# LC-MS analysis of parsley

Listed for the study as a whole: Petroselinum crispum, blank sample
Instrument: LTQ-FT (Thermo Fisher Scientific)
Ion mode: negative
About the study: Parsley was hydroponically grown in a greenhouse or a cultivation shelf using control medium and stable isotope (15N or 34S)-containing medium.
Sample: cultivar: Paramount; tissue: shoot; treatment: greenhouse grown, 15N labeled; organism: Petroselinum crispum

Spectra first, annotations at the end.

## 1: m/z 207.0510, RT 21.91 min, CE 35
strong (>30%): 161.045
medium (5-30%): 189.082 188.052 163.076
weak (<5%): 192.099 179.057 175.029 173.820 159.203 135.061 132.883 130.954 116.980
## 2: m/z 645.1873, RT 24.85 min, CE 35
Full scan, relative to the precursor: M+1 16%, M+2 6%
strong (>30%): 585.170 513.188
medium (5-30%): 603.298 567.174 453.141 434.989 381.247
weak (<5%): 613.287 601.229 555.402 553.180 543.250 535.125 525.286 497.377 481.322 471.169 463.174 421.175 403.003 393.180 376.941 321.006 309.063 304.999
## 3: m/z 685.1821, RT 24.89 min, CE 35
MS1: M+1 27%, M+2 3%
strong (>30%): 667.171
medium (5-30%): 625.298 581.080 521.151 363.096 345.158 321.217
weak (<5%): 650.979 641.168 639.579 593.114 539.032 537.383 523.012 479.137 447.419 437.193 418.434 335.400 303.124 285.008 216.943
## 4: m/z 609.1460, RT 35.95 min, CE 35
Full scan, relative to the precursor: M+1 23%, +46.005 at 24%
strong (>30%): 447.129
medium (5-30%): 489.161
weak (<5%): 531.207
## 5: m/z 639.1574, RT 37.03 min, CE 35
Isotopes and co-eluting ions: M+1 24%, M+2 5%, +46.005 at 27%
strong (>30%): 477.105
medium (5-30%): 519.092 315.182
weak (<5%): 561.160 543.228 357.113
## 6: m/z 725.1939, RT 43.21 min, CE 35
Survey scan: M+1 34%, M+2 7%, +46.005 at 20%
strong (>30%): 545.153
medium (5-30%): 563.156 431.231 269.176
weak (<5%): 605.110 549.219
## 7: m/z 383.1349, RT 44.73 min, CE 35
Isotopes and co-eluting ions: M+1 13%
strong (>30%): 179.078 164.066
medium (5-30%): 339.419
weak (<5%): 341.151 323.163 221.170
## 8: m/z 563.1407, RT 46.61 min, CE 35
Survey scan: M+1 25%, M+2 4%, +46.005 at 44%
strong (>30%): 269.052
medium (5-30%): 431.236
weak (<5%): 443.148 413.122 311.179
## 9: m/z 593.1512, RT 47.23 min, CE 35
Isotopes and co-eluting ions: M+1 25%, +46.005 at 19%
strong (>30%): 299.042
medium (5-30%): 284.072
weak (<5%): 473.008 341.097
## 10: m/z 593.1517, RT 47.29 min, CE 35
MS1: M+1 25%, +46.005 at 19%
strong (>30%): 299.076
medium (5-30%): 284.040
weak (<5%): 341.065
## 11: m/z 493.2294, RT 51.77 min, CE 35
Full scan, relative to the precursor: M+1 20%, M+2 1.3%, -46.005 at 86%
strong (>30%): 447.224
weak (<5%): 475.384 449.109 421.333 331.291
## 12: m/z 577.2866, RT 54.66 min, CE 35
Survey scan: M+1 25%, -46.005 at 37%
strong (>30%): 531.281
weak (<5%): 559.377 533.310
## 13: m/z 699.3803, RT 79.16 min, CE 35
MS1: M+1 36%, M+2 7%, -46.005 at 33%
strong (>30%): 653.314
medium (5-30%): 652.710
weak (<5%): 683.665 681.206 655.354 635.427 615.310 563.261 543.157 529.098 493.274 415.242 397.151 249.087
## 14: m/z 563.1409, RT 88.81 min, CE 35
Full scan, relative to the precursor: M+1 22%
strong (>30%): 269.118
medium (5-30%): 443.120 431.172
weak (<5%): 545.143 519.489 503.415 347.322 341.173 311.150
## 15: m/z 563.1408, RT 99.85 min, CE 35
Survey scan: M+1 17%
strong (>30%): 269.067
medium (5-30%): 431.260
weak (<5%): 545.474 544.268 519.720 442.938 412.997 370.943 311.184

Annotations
1 (207.0510): Composition C7H11O7-; not identified further.
Assigned peaks: 161.045 C6H9O5- (CH2O2 lost)
2 (645.1873): Formula C32H33F3N2O7S ([M-H]-), rings plus double bonds: 16. No structure assigned.
Assigned peaks: 567.174 C30H26F3N2O6- (C2H6OS lost); 585.170 C30H28F3N2O5S- (C2H4O2 lost)
3 (685.1821): Formula C27H33F2N6O11P ([M-H]-), rings plus double bonds: 14. No structure assigned.
Assigned peaks: 581.080 C24H20F2N2O11P-; 667.171 C27H30F2N6O10P- (H2O lost)
4 (609.1460): Composition C27H29O16-; not identified further.
Assigned peaks: 447.129 C22H23O10-
5 (639.1574): Ion formula probably C28H31O17-.
Assigned peaks: 477.105 C22H21O12-; 519.092 C27H19O11-
6 (725.1939): Composition C32H37O19-; not identified further.
Assigned peaks: 269.176 C15H25O4-; 545.153 C23H29O15-; 563.156 C30H27O11-
7 (383.1349): Formula C20H21FN4OS ([M-H]-), rings plus double bonds: 12. No structure assigned.
Assigned peaks: 164.066 C5H11FN3S-
8 (563.1407): Composition C26H27O14-; not identified further.
Candidates for C26H28O14 [M-H]-, with the chance of each: Apiin, O=c1cc(-c2ccc(O)cc2)oc2cc(OC3OC(CO)C(O)C(O)C3OC3OCC(O)(CO)C3O)cc(O)c12 (0.13); none of these (0.87)
Assigned peaks: 269.052 C8H13O10-
9 (593.1512): Composition C27H29O15-; not identified further.
Assigned peaks: 299.042 C12H11O9-
10 (593.1517): Composition C27H29O15-; not identified further.
Assigned peaks: 299.076 C13H15O8-
11 (493.2294): Composition C22H37O12-; not identified further.
Assigned peaks: 447.224 C21H35O10- (CH2O2 lost)
12 (577.2866): Composition C27H45O13-; not identified further.
Assigned peaks: 531.281 C26H43O11- (CH2O2 lost)
13 (699.3803): Formula only (level 4): ion C35H49F2N8O5-; adduct uncertain.
Assigned peaks: 397.151 C20H21N4O5-; 653.314 C33H41F2N7O5-•
14 (563.1409): Formula C26H28O14 ([M-H]-), rings plus double bonds: 13. No structure assigned.
Assigned peaks: 269.118 C17H17O3-; 431.172 C23H27O8-; 443.120 C19H23O12-
15 (563.1408): Composition C26H27O14-; not identified further.
Candidates for C26H28O14 [M-H]-, with the chance of each: Schaftoside, O=c1cc(-c2ccc(O)cc2)oc2c(C3OCC(O)C(O)C3O)c(O)c(C3OC(CO)C(O)C(O)C3O)c(O)c12 (0.13); Isoschaftoside, O=c1cc(-c2ccc(O)cc2)oc2c(C3OC(CO)C(O)C(O)C3O)c(O)c(C3OCC(O)C(O)C3O)c(O)c12 (0.03); none of these (0.84)
Assigned peaks: 269.067 C12H13O7-
